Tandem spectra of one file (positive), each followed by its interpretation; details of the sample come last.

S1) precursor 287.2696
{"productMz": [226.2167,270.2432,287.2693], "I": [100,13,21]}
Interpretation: Ion C16H35N2O2+, likely [M+H]+ of C16H34N2O2; structure open. tR 498 s.
Ranked candidates for C16H34N2O2 [M+H]+: N-[2-(2-hydroxyethylamino)ethyl]dodecanamide, CCCCCCCCCCCC(=O)NCCNCCO: 0.47; N-(2-aminoethyl)-N-(2-hydroxyethyl)dodecanamide, CCCCCCCCCCCC(=O)N(CCN)CCO: 0.05; something else: 0.48
Assigned peaks: 226.2167 C14H28NO+ (loss of C2H7NO); 270.2432 C16H32NO2+ (loss of NH3); 287.2693 precursor

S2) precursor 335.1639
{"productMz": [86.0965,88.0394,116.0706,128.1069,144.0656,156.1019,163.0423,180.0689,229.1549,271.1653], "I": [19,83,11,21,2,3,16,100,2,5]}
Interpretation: Ion C14H27N2O5S+, likely [M+H]+ of C14H26N2O5S; structure open. Likely class: Carboxylic acids and derivatives. tR 248 s.
Assigned peaks: 86.0965 C5H12N+; 88.0394 C3H6NO2+; 116.0706 C5H10NO2+; 128.1069 C7H14NO+; 163.0423 C6H11O3S+; 180.0689 C6H14NO3S+; 271.1653 C13H23N2O4+ (loss of CH4OS)

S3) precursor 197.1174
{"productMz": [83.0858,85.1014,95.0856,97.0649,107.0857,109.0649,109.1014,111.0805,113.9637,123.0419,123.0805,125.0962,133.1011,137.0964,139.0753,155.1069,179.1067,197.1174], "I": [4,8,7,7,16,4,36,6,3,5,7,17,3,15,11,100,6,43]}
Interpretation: The ion is C11H17O3+. tR 321 s.
Assigned peaks: 83.0858 C6H11+; 85.1014 C6H13+; 95.0856 C7H11+; 97.0649 C6H9O+; 107.0857 C8H11+ (loss of C3H6O3); 109.0649 C7H9O+ (loss of C4H8O2); 109.1014 C8H13+ (loss of C3H4O3); 111.0805 C7H11O+ (loss of C4H6O2); 123.0805 C8H11O+ (loss of C3H6O2); 125.0962 C8H13O+ (loss of C3H4O2); 137.0964 C9H13O+ (loss of C2H4O2); 139.0753 C8H11O2+ (loss of C3H6O); 155.1069 C9H15O2+ (loss of C2H2O); 179.1067 C11H15O2+ (loss of H2O); 197.1174 precursor

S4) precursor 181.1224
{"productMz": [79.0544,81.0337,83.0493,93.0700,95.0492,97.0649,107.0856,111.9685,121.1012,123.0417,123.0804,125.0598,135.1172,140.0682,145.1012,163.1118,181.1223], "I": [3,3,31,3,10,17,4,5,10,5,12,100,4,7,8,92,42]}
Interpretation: Ion C11H17O2+, likely [M+H]+ of C11H16O2; structure open. tR 252 s.
Ranked candidates for C11H16O2 [M+H]+: 3-methyl-1-(7-oxabicyclo[2.2.1]heptan-2-yl)but-2-en-1-one, CC(C)=CC(=O)C1CC2CCC1O2: 0.10; 2,2-dimethyl-5,6,7,8-tetrahydro-3H-chromen-4-one, CC1(C)CC(=O)C2=C(CCCC2)O1: 0.06; CC(C)=CC(=O)CC1CCCC1=O (in silico): 0.03; something else: 0.81
Assigned peaks: 83.0493 C5H7O+ (loss of C6H10O); 95.0492 C6H7O+ (loss of C5H10O); 97.0649 C6H9O+ (loss of C5H8O); 121.1012 C9H13+ (loss of C2H4O2); 123.0804 C8H11O+ (loss of C3H6O); 125.0598 C7H9O2+ (loss of C4H8); 145.1012 C11H13+ (loss of 2 H2O); 163.1118 C11H15O+ (loss of H2O); 181.1223 precursor

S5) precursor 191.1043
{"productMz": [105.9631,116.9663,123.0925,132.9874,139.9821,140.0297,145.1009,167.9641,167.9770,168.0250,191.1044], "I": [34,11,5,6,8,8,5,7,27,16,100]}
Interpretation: No confident match or formula. tR 368 s.

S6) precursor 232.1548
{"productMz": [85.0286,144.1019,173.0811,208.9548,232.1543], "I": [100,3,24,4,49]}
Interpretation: CAR 4:0, C11H21NO4, [M+H]+; acylcarnitine by its class-specific fragments. tR 121 s.
Assigned peaks: 85.0286 C4H5O2+; 173.0811 C8H13O4+ (loss of C3H9N); 232.1543 precursor

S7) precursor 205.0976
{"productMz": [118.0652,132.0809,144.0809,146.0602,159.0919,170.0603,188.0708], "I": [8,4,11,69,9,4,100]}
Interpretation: Putatively Tryptophan (C11H12N2O2, [M+H]+): c1ccc2[nH]cc(CC(N)C(=O)O)c2c1 Ambiguous: O=C(O)CNCc1c[nH]c2ccccc12 fits too. Class: Indoles and derivatives. tR 157 s.
Assigned peaks: 118.0652 C8H8N+ (loss of C3H5NO2); 132.0809 C9H10N+ (loss of C2H3NO2); 144.0809 C10H10N+ (loss of CH3NO2); 146.0602 C9H8NO+ (loss of C2H5NO); 159.0919 C10H11N2+ (loss of CH2O2); 170.0603 C11H8NO+ (loss of H2O + NH3); 188.0708 C11H10NO2+ (loss of NH3)

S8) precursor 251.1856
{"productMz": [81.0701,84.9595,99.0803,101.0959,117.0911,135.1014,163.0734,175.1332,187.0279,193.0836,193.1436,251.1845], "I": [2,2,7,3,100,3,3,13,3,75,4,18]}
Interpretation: Ion C12H27O5+, likely [M+H]+ of C12H26O5; structure open. Likely class: Organooxygen compounds. tR 275 s.
Ranked candidates for C12H26O5 [M+H]+: Tetrapropylene glycol, CC(O)COC(C)COC(C)COC(C)CO: 0.45; CC(O)COC(C)COCC(C)OCC(C)O: 0.08; CC(O)COCC(C)OC(C)COCC(C)O: 0.07; 1-[2-[2-(2-hydroxypropoxy)propoxy]propoxy]propan-2-ol, CC(O)COCC(C)OCC(C)OCC(C)O: 0.05; CC(CO)OC(C)COCC(C)OC(C)CO (in silico): 0.03; something else: 0.32
Assigned peaks: 99.0803 C6H11O+; 117.0911 C6H13O2+; 175.1332 C9H19O3+ (loss of C3H8O2); 251.1845 precursor

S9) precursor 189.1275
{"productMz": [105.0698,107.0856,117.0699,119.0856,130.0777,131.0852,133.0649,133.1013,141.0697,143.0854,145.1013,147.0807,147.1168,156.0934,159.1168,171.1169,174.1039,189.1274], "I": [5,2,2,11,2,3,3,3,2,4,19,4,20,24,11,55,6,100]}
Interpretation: The ion is C13H17O+. tR 433 s.
Assigned peaks: 105.0698 C8H9+ (loss of C5H8O); 119.0856 C9H11+ (loss of C4H6O); 131.0852 C10H11+ (loss of C3H6O); 133.0649 C9H9O+ (loss of C4H8); 133.1013 C10H13+ (loss of C3H4O); 143.0854 C11H11+ (loss of C2H6O); 145.1013 C11H13+ (loss of C2H4O); 147.0807 C10H11O+ (loss of C3H6); 147.1168 C11H15+ (loss of C2H2O); 156.0934 C12H12+•; 159.1168 C12H15+ (loss of CH2O); 171.1169 C13H15+ (loss of H2O); 174.1039 C12H14O+•; 189.1274 precursor

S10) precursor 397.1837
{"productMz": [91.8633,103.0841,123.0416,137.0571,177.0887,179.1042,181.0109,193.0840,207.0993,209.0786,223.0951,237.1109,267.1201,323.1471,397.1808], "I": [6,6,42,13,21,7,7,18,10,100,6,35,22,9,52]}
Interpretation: Not annotated. tR 434 s.

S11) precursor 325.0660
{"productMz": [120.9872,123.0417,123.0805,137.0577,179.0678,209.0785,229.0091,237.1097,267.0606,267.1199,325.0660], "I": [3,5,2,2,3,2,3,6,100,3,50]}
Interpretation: No annotation. tR 509 s.

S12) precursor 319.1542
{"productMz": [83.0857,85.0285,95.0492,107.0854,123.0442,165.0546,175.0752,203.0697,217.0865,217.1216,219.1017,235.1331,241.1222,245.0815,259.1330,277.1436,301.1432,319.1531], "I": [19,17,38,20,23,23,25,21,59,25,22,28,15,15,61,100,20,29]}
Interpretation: Ion C18H23O5+, likely [M+H]+ of C18H22O5; structure open. tR 448 s.
Assigned peaks: 83.0857 C6H11+; 85.0285 C4H5O2+; 95.0492 C6H7O+; 107.0854 C8H11+; 165.0546 C9H9O3+; 175.0752 C11H11O2+; 203.0697 C12H11O3+; 217.0865 C13H13O3+; 217.1216 C14H17O2+; 219.1017 C13H15O3+; 235.1331 C14H19O3+ (loss of C4H4O2); 241.1222 C16H17O2+ (loss of C2H6O3); 245.0815 C14H13O4+ (loss of C4H10O); 259.1330 C16H19O3+ (loss of C2H4O2); 277.1436 C16H21O4+ (loss of C2H2O); 301.1432 C18H21O4+ (loss of H2O); 319.1531 precursor

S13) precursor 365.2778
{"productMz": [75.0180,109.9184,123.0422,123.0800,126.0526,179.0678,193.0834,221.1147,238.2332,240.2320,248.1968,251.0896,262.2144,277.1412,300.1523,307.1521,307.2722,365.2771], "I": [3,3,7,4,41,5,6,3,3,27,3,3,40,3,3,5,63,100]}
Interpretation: [M+Na]+ of C19H38N2O3: Lauramidopropyl betaine, CCCCCCCCCCCC(=O)NCCC[N+](C)(C)CC(=O)[O-], or an isomer much like it. Likely class: Carboxylic acids and derivatives. tR 514 s.
Ranked candidates for C19H38N2O3 [M+Na]+: Lauramidopropyl betaine, CCCCCCCCCCCC(=O)NCCC[N+](C)(C)CC(=O)[O-]: 0.92; something else: 0.08
Assigned peaks: 123.0800 C8H11O+; 126.0526 C4H9NNaO2+; 179.0678 C8H12NaO3+; 193.0834 C9H14NaO3+; 221.1147 C11H18NaO3+; 240.2320 C15H30NO+; 262.2144 C15H29NNaO+; 307.2722 C17H36N2NaO+ (loss of C2H2O2); 365.2771 precursor

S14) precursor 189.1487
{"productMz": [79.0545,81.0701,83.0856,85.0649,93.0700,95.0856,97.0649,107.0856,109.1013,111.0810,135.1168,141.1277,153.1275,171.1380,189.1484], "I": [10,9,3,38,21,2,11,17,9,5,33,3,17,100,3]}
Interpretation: The ion is C10H21O3+. tR 225 s.
Assigned peaks: 79.0545 C6H7+; 81.0701 C6H9+; 85.0649 C5H9O+; 93.0700 C7H9+ (loss of C3H12O3); 97.0649 C6H9O+ (loss of C4H12O2); 107.0856 C8H11+ (loss of C2H10O3); 109.1013 C8H13+ (loss of C2H8O3); 111.0810 C7H11O+ (loss of C3H10O2); 135.1168 C10H15+ (loss of 3 H2O); 153.1275 C10H17O+ (loss of 2 H2O); 171.1380 C10H19O2+ (loss of H2O); 189.1484 precursor

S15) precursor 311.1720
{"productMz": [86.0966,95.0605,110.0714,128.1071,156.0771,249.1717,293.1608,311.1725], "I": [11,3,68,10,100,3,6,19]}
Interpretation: Ion C14H23N4O4+, likely [M+H]+ of C14H22N4O4; structure open. Likely class: Carboxylic acids and derivatives. tR 141 s.
Assigned peaks: 86.0966 C5H12N+; 110.0714 C5H8N3+; 128.1071 C7H14NO+; 156.0771 C6H10N3O2+; 293.1608 C14H21N4O3+ (loss of H2O); 311.1725 precursor

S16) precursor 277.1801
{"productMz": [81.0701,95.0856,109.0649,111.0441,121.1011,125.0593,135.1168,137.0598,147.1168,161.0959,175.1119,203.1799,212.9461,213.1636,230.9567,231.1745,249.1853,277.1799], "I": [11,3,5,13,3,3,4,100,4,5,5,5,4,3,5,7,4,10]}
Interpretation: The ion is C17H25O3+. tR 534 s.
Assigned peaks: 81.0701 C6H9+; 109.0649 C7H9O+; 111.0441 C6H7O2+; 137.0598 C8H9O2+; 147.1168 C11H15+; 161.0959 C11H13O+; 175.1119 C12H15O+; 203.1799 C15H23+ (loss of C2H2O3); 231.1745 C16H23O+ (loss of CH2O2); 249.1853 C16H25O2+ (loss of CO); 277.1799 precursor

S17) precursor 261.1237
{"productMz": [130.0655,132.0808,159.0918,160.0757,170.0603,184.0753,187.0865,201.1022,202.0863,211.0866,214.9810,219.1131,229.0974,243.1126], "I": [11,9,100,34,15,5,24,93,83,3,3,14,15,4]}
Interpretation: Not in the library, but it fragments like 3-hydroxypentanoyl tryptophan (CCC(O)CC(=O)NC(Cc1c[nH]c2ccccc12)C(=O)O) offset by -44.0262 = -C2H4O. So [M+H]+ of C14H16N2O3. The link is tentative. tR 364 s.
Assigned peaks: 130.0655 C9H8N+; 132.0808 C9H10N+; 159.0918 C10H11N2+; 160.0757 C10H10NO+; 170.0603 C11H8NO+ (loss of C3H9NO2); 184.0753 C12H10NO+ (loss of C2H7NO2); 187.0865 C11H11N2O+ (loss of C3H6O2); 201.1022 C12H13N2O+ (loss of C2H4O2); 202.0863 C12H12NO2+ (loss of C2H5NO); 211.0866 C13H11N2O+ (loss of CH6O2); 219.1131 C12H15N2O2+ (loss of C2H2O); 229.0974 C13H13N2O2+ (loss of CH4O); 243.1126 C14H15N2O2+ (loss of H2O)

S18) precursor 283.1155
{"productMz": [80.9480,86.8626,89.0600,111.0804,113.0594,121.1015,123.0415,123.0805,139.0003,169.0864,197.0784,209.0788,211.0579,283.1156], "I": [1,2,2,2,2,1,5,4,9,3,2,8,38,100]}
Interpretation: Ion C12H20NaO6+, likely [M+Na]+ of C12H20O6; structure open. tR 408 s.
Assigned peaks: 89.0600 C4H9O2+; 111.0804 C7H11O+; 113.0594 C6H9O2+; 123.0805 C8H11O+; 139.0003 C4H4NaO4+; 169.0864 C9H13O3+; 197.0784 C8H14NaO4+ (loss of C4H6O2); 209.0788 C9H14NaO4+ (loss of C3H6O2); 211.0579 C8H12NaO5+ (loss of C4H8O); 283.1156 precursor

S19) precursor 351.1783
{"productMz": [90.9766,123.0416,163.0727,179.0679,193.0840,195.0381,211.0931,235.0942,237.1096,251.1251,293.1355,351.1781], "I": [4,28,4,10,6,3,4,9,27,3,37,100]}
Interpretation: Ion C17H28NaO6+, likely [M+Na]+ of C17H28O6; structure open. tR 390 s.
Ranked candidates for C17H28O6 [M+Na]+: CC(=O)OC1C2OC(C)(C)OC2CCC12OC(C)(C)OC2(C)C: 0.12; CC(C)C=CC1(O)C(C2COC(C)(C)O2)OC2OC(C)(C)OC21: 0.05; something else: 0.83
Assigned peaks: 163.0727 C8H12NaO2+; 179.0679 C8H12NaO3+; 193.0840 C9H14NaO3+; 235.0942 C11H16NaO4+; 237.1096 C11H18NaO4+; 251.1251 C12H20NaO4+; 293.1355 C14H22NaO5+ (loss of C3H6O); 351.1781 precursor

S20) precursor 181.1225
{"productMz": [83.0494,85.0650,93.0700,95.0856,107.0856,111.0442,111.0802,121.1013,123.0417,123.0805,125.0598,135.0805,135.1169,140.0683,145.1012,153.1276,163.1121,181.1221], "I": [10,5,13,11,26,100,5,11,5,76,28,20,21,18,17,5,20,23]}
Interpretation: The ion is C11H17O2+. tR 486 s.
Assigned peaks: 83.0494 C5H7O+ (loss of C6H10O); 85.0650 C5H9O+ (loss of C6H8O); 93.0700 C7H9+ (loss of C4H8O2); 95.0856 C7H11+ (loss of C4H6O2); 107.0856 C8H11+ (loss of C3H6O2); 111.0442 C6H7O2+ (loss of C5H10); 111.0802 C7H11O+ (loss of C4H6O); 121.1013 C9H13+ (loss of C2H4O2); 123.0805 C8H11O+ (loss of C3H6O); 125.0598 C7H9O2+ (loss of C4H8); 135.0805 C9H11O+ (loss of C2H6O); 135.1169 C10H15+ (loss of CH2O2); 145.1012 C11H13+ (loss of 2 H2O); 153.1276 C10H17O+ (loss of CO); 163.1121 C11H15O+ (loss of H2O); 181.1221 precursor

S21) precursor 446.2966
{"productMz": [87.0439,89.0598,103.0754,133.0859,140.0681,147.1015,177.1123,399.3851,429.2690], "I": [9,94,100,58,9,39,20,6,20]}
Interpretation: Ion C19H44NO10+, likely [M+NH4]+ of C19H40O10; structure open. Likely class: Organooxygen compounds. tR 269 s.
Ranked candidates for C19H40O10 [M+NH4]+: nonaethylene glycol monomethyl ether, COCCOCCOCCOCCOCCOCCOCCOCCOCCO: 0.50; something else: 0.50
Assigned peaks: 87.0439 C4H7O2+; 89.0598 C4H9O2+; 103.0754 C5H11O2+; 133.0859 C6H13O3+; 147.1015 C7H15O3+; 177.1123 C8H17O4+; 429.2690 C19H41O10+ (loss of NH3)

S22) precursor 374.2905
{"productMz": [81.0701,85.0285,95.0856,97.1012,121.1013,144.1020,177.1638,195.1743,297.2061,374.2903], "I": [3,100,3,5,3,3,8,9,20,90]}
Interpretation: Fragments are those of a acylcarnitine. Mass fits CAR 13:0;O, C20H39NO5, as [M+H]+. tR 412 s.
Assigned peaks: 85.0285 C4H5O2+; 97.1012 C7H13+; 177.1638 C13H21+; 195.1743 C13H23O+; 297.2061 C17H29O4+ (loss of C3H11NO); 374.2903 precursor

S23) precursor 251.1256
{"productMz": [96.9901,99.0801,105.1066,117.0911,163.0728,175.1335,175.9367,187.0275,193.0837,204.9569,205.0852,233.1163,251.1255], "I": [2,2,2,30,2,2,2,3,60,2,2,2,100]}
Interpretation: Ion C12H20NaO4+, likely [M+Na]+ of C12H20O4; structure open. tR 273 s.
Assigned peaks: 99.0801 C6H11O+; 117.0911 C6H13O2+; 163.0728 C8H12NaO2+ (loss of C4H8O2); 193.0837 C9H14NaO3+ (loss of C3H6O); 251.1255 precursor

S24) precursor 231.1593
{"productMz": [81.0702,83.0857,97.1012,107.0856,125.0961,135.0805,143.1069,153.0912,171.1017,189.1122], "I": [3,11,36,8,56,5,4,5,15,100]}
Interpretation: Ion C12H23O4+, likely [M+H]+ of C12H22O4; structure open. Likely class: Fatty Acyls. tR 529 s.
Ranked candidates for C12H22O4 [M+H]+: 9-oxo-9-propan-2-yloxynonanoic acid, CC(C)OC(=O)CCCCCCCC(=O)O (in silico): 0.06; 9-oxo-9-propoxynonanoic acid, CCCOC(=O)CCCCCCCC(=O)O (in silico): 0.05; something else: 0.89
Assigned peaks: 83.0857 C6H11+; 97.1012 C7H13+; 107.0856 C8H11+; 125.0961 C8H13O+; 135.0805 C9H11O+ (loss of C3H12O3); 143.1069 C8H15O2+ (loss of C4H8O2); 153.0912 C9H13O2+ (loss of C3H10O2); 171.1017 C9H15O3+ (loss of C3H8O); 189.1122 C9H17O4+ (loss of C3H6)

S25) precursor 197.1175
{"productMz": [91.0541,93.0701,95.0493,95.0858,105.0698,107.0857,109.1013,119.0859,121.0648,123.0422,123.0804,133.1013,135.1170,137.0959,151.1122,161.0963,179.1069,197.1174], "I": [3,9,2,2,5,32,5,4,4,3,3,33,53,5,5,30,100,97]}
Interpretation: Level 2: Loliolide | C11H16O3 | [M+H]+ | CC1(C)CC(O)CC2(C)OC(=O)C=C12. Class: Benzofurans. tR 296 s.
Assigned peaks: 91.0541 C7H7+; 93.0701 C7H9+; 95.0493 C6H7O+; 95.0858 C7H11+; 105.0698 C8H9+ (loss of C3H8O3); 107.0857 C8H11+ (loss of C3H6O3); 109.1013 C8H13+ (loss of C3H4O3); 119.0859 C9H11+ (loss of C2H6O3); 121.0648 C8H9O+ (loss of C3H8O2); 123.0804 C8H11O+ (loss of C3H6O2); 133.1013 C10H13+ (loss of CH2O2 + H2O); 135.1170 C10H15+ (loss of CH2O3); 137.0959 C9H13O+ (loss of C2H4O2); 151.1122 C10H15O+ (loss of CH2O2); 161.0963 C11H13O+ (loss of 2 H2O); 179.1069 C11H15O2+ (loss of H2O); 197.1174 precursor

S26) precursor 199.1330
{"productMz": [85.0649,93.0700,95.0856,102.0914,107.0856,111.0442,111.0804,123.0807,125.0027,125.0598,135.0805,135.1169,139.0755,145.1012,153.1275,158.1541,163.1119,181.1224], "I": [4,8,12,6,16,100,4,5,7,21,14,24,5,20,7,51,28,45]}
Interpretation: Ion C11H19O3+, likely [M+H]+ of C11H18O3; structure open. tR 487 s.
Assigned peaks: 85.0649 C5H9O+; 93.0700 C7H9+; 95.0856 C7H11+; 107.0856 C8H11+ (loss of C3H8O3); 111.0442 C6H7O2+ (loss of C5H12O); 123.0807 C8H11O+ (loss of C3H8O2); 125.0598 C7H9O2+ (loss of C4H10O); 135.0805 C9H11O+ (loss of C2H8O2); 135.1169 C10H15+ (loss of CH2O2 + H2O); 139.0755 C8H11O2+ (loss of C3H8O); 145.1012 C11H13+ (loss of 3 H2O); 153.1275 C10H17O+ (loss of CH2O2); 163.1119 C11H15O+ (loss of 2 H2O); 181.1224 C11H17O2+ (loss of H2O)

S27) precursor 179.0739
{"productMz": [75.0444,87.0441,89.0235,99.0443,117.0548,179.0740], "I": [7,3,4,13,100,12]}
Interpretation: [M]+ of C7H15O3S: (4-carboxy-3-hydroxybutyl)-dimethylsulfanium, C[S+](C)CCC(O)CC(=O)O, or an isomer much like it. tR 70 s.
Assigned peaks: 75.0444 C3H7O2+; 89.0235 C3H5O3+ (loss of C4H10S); 99.0443 C5H7O2+ (loss of C2H8OS); 117.0548 C5H9O3+ (loss of C2H6S); 179.0740 precursor

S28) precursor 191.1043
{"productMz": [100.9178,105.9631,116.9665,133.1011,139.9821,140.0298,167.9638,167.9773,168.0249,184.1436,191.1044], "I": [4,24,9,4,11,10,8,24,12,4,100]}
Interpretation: No annotation. tR 358 s.

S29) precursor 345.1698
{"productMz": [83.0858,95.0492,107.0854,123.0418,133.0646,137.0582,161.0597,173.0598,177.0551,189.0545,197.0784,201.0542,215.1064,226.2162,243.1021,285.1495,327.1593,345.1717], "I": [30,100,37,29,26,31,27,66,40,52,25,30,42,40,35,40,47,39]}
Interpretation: The ion is C20H25O5+. tR 505 s.
Assigned peaks: 83.0858 C6H11+; 95.0492 C6H7O+; 107.0854 C8H11+; 133.0646 C9H9O+; 161.0597 C10H9O2+; 173.0598 C11H9O2+; 177.0551 C10H9O3+; 189.0545 C11H9O3+; 201.0542 C12H9O3+; 215.1064 C14H15O2+; 243.1021 C15H15O3+; 285.1495 C18H21O3+ (loss of C2H4O2); 327.1593 C20H23O4+ (loss of H2O); 345.1717 precursor

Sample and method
Species named by the depositors: Coral
Mass spectrometer: Q Exactive
Study design: Non-targeted metabolomics of coral fractions separated into mitochondria and algal symbiont organelle preparations. Samples include whole coral, mitochondrial and symbiont fractions, some at several time points (T1, T2, T4, T16).
Material: whole coral
Title: Coral Organelles
